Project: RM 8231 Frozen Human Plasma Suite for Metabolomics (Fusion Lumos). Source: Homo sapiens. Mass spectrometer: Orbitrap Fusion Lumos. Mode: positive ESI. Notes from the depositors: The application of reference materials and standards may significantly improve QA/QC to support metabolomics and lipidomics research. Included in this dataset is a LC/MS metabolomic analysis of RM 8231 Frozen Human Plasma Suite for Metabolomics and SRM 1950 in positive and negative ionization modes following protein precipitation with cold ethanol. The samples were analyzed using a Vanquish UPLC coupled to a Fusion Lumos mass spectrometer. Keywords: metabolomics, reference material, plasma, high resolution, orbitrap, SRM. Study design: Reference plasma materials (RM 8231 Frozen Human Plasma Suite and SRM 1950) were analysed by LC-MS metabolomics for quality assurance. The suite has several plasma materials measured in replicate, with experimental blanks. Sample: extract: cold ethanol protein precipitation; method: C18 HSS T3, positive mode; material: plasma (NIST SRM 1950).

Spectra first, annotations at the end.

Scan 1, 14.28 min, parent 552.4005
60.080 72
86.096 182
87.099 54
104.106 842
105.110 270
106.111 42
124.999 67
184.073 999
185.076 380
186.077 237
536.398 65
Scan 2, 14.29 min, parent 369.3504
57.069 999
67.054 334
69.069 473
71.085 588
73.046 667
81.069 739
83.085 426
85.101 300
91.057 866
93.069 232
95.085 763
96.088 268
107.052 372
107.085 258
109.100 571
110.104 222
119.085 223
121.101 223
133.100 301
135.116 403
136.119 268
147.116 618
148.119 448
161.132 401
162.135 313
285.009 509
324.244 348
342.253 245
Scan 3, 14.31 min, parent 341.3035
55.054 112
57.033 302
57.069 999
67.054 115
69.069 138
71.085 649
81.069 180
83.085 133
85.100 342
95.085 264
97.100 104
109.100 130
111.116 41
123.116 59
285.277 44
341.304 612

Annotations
1 (552.4005): Lipid: LPC 20:0 (C28H58NO7P, [M+H]+). The spectrum gives chain length, not branching or attachment site.
Assigned peaks: m/z 60.080 C3H10N+; m/z 86.096 C5H12N+; m/z 104.106 C5H14NO+; m/z 124.999 C2H6O4P+; m/z 184.073 C5H15NO4P+
2 (369.3504): Ion formula C27H45+; adduct and structure open. Class: Steroids and steroid derivatives.
Assigned peaks: m/z 57.069 C4H9+; m/z 67.054 C5H7+; m/z 69.069 C5H9+; m/z 71.085 C5H11+; m/z 81.069 C6H9+; m/z 83.085 C6H11+; m/z 85.101 C6H13+; m/z 93.069 C7H9+; m/z 95.085 C7H11+; m/z 107.085 C8H11+; m/z 109.100 C8H13+; m/z 119.085 C9H11+; m/z 121.101 C9H13+; m/z 133.100 C10H13+; m/z 135.116 C10H15+; m/z 147.116 C11H15+; m/z 161.132 C12H17+
3 (341.3035): Ion formula C21H41O3+; adduct and structure open. Class: Glycerolipids.
Assigned peaks: m/z 55.054 C4H7+; m/z 57.033 C3H5O+; m/z 57.069 C4H9+; m/z 67.054 C5H7+; m/z 69.069 C5H9+; m/z 71.085 C5H11+; m/z 81.069 C6H9+; m/z 83.085 C6H11+; m/z 85.100 C6H13+; m/z 95.085 C7H11+; m/z 97.100 C7H13+; m/z 109.100 C8H13+; m/z 111.116 C8H15+; m/z 123.116 C9H15+; m/z 285.277 C18H37O2+; m/z 341.304 C21H41O3+ precursor
